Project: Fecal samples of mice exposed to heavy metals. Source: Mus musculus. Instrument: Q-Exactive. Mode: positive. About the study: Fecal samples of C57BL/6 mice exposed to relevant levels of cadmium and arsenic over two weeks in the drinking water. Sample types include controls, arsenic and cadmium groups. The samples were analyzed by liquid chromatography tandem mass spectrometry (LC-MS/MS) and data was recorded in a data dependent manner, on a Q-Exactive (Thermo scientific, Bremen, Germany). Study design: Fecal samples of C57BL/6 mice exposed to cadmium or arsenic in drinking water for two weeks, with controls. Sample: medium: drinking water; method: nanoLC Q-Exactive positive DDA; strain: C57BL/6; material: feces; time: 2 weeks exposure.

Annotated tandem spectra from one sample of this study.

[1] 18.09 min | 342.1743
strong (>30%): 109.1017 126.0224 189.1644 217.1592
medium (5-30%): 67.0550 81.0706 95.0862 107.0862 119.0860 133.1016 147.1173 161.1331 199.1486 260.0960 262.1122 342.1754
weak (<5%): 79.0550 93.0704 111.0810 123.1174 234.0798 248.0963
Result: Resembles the [M+H]+ spectrum of Valerenic acid (CC(=CC1CCC(C)C2CCC(C)=C12)C(=O)O, m/z 235.1693); the precursor differs by +C2H5NO2S. Likely C17H27NO4S, observed as [M+H]+. The link is tentative.
Peak assignments: 342.1754: C17H28NO4S+ (precursor); 260.0960: C11H18NO4S+ (C6H10 lost); 217.1592: C15H21O+; 199.1486: C15H19+; 189.1644: C14H21+; 161.1331: C12H17+; 147.1173: C11H15+; 133.1016: C10H13+; 123.1174: C9H15+; 119.0860: C9H11+; 111.0810: C7H11O+; 109.1017: C8H13+; 107.0862: C8H11+; 95.0862: C7H11+; 93.0704: C7H9+; 81.0706: C6H9+; 67.0550: C5H7+

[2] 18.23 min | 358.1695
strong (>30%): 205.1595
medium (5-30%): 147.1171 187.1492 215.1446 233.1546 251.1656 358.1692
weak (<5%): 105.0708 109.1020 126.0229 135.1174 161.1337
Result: Composition C17H28NO5S+; not identified further.
Peak assignments: 358.1692: C17H28NO5S+ (precursor); 251.1656: C15H23O3+; 233.1546: C15H21O2+; 215.1446: C15H19O+; 205.1595: C14H21O+; 187.1492: C14H19+; 147.1171: C11H15+; 109.1020: C8H13+

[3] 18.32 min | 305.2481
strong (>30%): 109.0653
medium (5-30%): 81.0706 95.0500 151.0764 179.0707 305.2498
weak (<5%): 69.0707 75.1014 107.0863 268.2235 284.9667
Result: Tentative composition C20H33O2+.
Peak assignments: 305.2498: C20H33O2+ (precursor); 151.0764: C9H11O2+; 109.0653: C7H9O+; 107.0863: C8H11+; 95.0500: C6H7O+; 81.0706: C6H9+

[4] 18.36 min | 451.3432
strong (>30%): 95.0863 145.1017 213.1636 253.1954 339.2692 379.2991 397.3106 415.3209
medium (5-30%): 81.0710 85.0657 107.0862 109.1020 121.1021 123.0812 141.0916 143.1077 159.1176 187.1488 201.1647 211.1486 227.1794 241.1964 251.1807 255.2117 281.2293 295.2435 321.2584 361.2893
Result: Composition C27H47O5+; not identified further. Class: Steroids and steroid derivatives.
Peak assignments: 415.3209: C27H43O3+ (2 H2O lost); 397.3106: C27H41O2+ (3 H2O lost); 361.2893: C27H37+ (H10O5 lost); 339.2692: C24H35O+; 321.2584: C24H33+; 241.1964: C18H25+; 227.1794: C17H23+; 211.1486: C16H19+; 201.1647: C15H21+; 187.1488: C14H19+; 159.1176: C12H15+; 145.1017: C11H13+; 143.1077: C8H15O2+; 141.0916: C8H13O2+; 123.0812: C8H11O+; 121.1021: C9H13+; 109.1020: C8H13+; 107.0862: C8H11+; 95.0863: C7H11+; 85.0657: C5H9O+; 81.0710: C6H9+
Structure candidates, most likely first: Anhydroscymnol, CC(CCC1OCC1CO)C1CCC2C3C(O)CC4CC(O)CCC4(C)C3CC(O)C12C as [M+H]+ 0.05; 3alpha,7alpha,12alpha,24-tetrahydroxy-5beta-cholestan-26-al, CC(C=O)C(O)CCC(C)C1CCC2C3C(O)CC4CC(O)CCC4(C)C3CC(O)C12C as [M+H]+ 0.05; CC(CCC(O)C(C)(O)CO)C1CCC2C3C(O)CC4CC(O)CCC4(C)C3CC(O)C12C as [M+H-H2O]+ 0.04; Scymnol, CC(CCC(O)C(CO)CO)C1CCC2C3C(O)CC4CC(O)CCC4(C)C3CC(O)C12C as [M+H-H2O]+ 0.04; none of these 0.82

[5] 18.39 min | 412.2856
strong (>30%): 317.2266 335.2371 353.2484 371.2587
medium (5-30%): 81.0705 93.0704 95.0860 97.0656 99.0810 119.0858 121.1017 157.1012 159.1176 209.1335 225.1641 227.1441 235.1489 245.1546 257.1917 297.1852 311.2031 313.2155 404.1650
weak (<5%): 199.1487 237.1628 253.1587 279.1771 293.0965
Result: Tentative composition C26H38NO3+.
Peak assignments: 371.2587: C24H35O3+ (C2H3N lost); 353.2484: C24H33O2+ (C2H5NO lost); 335.2371: C24H31O+ (C2H7NO2 lost); 317.2266: C24H29+ (C2H9NO3 lost); 311.2031: C21H27O2+; 297.1852: C20H25O2+; 279.1771: C20H23O+; 257.1917: C18H25O+; 253.1587: C18H21O+; 245.1546: C16H21O2+; 235.1489: C18H19+; 227.1441: C16H19O+; 225.1641: C17H21+; 209.1335: C16H17+; 199.1487: C15H19+; 159.1176: C12H15+; 157.1012: C12H13+; 121.1017: C9H13+; 119.0858: C9H11+; 99.0810: C6H11O+; 97.0656: C6H9O+; 95.0860: C7H11+; 93.0704: C7H9+; 81.0705: C6H9+

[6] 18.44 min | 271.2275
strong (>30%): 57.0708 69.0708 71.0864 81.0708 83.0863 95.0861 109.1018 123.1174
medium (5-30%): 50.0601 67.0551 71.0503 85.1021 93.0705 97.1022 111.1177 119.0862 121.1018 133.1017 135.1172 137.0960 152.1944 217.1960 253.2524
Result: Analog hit: 9,10-Dihydroxystearic acid | CCCCCCCCC(O)C(O)CCCCCCCC(=O)O | [M+H-H2O]+ | delta -28.0313 | -C2H4. That gives C16H31O3+. Treat the relationship as a lead only.
Peak assignments: 217.1960: C16H25+ (3 H2O lost); 133.1017: C10H13+; 123.1174: C9H15+; 119.0862: C9H11+; 111.1177: C8H15+; 109.1018: C8H13+; 97.1022: C7H13+; 95.0861: C7H11+; 85.1021: C6H13+; 83.0863: C6H11+; 81.0708: C6H9+; 71.0864: C5H11+; 69.0708: C5H9+; 67.0551: C5H7+; 57.0708: C4H9+

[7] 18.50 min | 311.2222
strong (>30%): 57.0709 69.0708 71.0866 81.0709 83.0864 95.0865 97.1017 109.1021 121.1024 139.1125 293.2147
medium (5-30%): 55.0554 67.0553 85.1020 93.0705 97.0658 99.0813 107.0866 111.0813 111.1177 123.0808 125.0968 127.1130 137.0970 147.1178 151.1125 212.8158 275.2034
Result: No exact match. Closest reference: FA 18:2;O ([M+H]+ 297.2424), shifted by +13.9793 (+O -H2). Formula C18H30O4, [M+H]+. Reads as CH2 oxidized to a carbonyl. The link is tentative.
Peak assignments: 151.1125: C10H15O+; 147.1178: C11H15+; 139.1125: C9H15O+; 137.0970: C9H13O+; 125.0968: C8H13O+; 123.0808: C8H11O+; 121.1024: C9H13+; 111.1177: C8H15+; 111.0813: C7H11O+; 109.1021: C8H13+; 107.0866: C8H11+; 99.0813: C6H11O+; 97.1017: C7H13+; 97.0658: C6H9O+; 95.0865: C7H11+; 93.0705: C7H9+; 85.1020: C6H13+; 83.0864: C6H11+; 81.0709: C6H9+; 71.0866: C5H11+; 69.0708: C5H9+; 67.0553: C5H7+; 57.0709: C4H9+; 55.0554: C4H7+

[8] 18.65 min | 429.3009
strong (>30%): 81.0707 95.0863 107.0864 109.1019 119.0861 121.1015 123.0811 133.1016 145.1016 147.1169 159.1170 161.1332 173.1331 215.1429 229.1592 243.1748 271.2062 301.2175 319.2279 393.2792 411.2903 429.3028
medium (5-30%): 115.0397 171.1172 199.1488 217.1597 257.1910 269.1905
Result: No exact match. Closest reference: 3-Dehydrocholic acid, CC(CCC(=O)O)C1CCC2C3C(O)CC4CC(=O)CCC4(C)C3CC(O)C12C ([M+H-2H2O]+ 371.2581), shifted by +58.0419 (+C3H6O). Ion formula C27H41O4+. The formula is firmer than the structure.
Peak assignments: 429.3028: C27H41O4+ (precursor); 411.2903: C27H39O3+ (H2O lost); 393.2792: C27H37O2+ (2 H2O lost); 319.2279: C20H31O3+; 301.2175: C20H29O2+; 271.2062: C19H27O+; 269.1905: C19H25O+; 257.1910: C18H25O+; 243.1748: C17H23O+; 229.1592: C16H21O+; 217.1597: C15H21O+; 215.1429: C15H19O+; 199.1488: C15H19+; 173.1331: C13H17+; 171.1172: C13H15+; 161.1332: C12H17+; 159.1170: C12H15+; 147.1169: C11H15+; 145.1016: C11H13+; 133.1016: C10H13+; 123.0811: C8H11O+; 121.1015: C9H13+; 119.0861: C9H11+; 109.1019: C8H13+; 107.0864: C8H11+; 95.0863: C7H11+

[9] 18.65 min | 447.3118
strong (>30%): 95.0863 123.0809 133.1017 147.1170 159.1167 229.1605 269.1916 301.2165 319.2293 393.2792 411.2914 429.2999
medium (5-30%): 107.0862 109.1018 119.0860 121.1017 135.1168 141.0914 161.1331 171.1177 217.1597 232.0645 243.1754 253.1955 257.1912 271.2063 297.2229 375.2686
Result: Composition C27H43O5+; not identified further.
Peak assignments: 429.2999: C27H41O4+ (H2O lost); 411.2914: C27H39O3+ (2 H2O lost); 393.2792: C27H37O2+ (3 H2O lost); 375.2686: C27H35O+ (H8O4 lost); 319.2293: C20H31O3+; 301.2165: C20H29O2+; 297.2229: C21H29O+; 271.2063: C19H27O+; 269.1916: C19H25O+; 257.1912: C18H25O+; 253.1955: C19H25+; 243.1754: C17H23O+; 229.1605: C16H21O+; 217.1597: C15H21O+; 171.1177: C13H15+; 161.1331: C12H17+; 159.1167: C12H15+; 147.1170: C11H15+; 141.0914: C8H13O2+; 135.1168: C10H15+; 133.1017: C10H13+; 123.0809: C8H11O+; 121.1017: C9H13+; 119.0860: C9H11+; 109.1018: C8H13+; 107.0862: C8H11+; 95.0863: C7H11+

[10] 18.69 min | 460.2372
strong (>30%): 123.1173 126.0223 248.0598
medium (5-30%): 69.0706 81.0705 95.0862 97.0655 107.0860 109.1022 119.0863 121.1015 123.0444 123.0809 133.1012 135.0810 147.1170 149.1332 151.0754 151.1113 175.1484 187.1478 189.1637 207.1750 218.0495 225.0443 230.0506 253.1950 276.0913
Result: Composition C22H38NO7S+; not identified further.
Peak assignments: 276.0913: C11H18NO5S+; 253.1950: C19H25+; 248.0598: C9H14NO5S+; 225.0443: C7H13O6S+; 218.0495: C8H12NO4S+; 207.1750: C14H23O+; 189.1637: C14H21+; 175.1484: C13H19+; 151.0754: C9H11O2+; 149.1332: C11H17+; 147.1170: C11H15+; 135.0810: C9H11O+; 133.1012: C10H13+; 126.0223: C2H8NO3S+; 123.1173: C9H15+; 123.0809: C8H11O+; 123.0444: C7H7O2+; 121.1015: C9H13+; 119.0863: C9H11+; 109.1022: C8H13+; 107.0860: C8H11+; 97.0655: C6H9O+; 95.0862: C7H11+; 81.0705: C6H9+; 69.0706: C5H9+

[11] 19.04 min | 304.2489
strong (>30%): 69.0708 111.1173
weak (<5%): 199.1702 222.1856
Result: Composition C16H34NO4+; not identified further. Class: Carboxylic acids and derivatives.
Peak assignments: 111.1173: C8H15+; 69.0708: C5H9+

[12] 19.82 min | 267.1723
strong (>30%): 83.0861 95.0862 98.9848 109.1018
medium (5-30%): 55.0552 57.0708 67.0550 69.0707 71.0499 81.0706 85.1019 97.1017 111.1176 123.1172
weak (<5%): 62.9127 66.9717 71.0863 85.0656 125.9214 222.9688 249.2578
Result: Likely formula C12H27O4P ([M+H]+, ion C12H28O4P+). Class: Organic phosphoric acids and derivatives.
Peak assignments: 123.1172: C9H15+; 111.1176: C8H15+; 109.1018: C8H13+; 98.9848: H4O4P+; 97.1017: C7H13+; 95.0862: C7H11+; 85.1019: C6H13+; 83.0861: C6H11+; 81.0706: C6H9+; 71.0499: C4H7O+; 69.0707: C5H9+; 67.0550: C5H7+; 57.0708: C4H9+; 55.0552: C4H7+
Structure candidates for C12H27O4P [M+H]+, most likely first: Dodecyl dihydrogen phosphate, CCCCCCCCCCCCOP(=O)(O)O 0.20; none of these 0.80
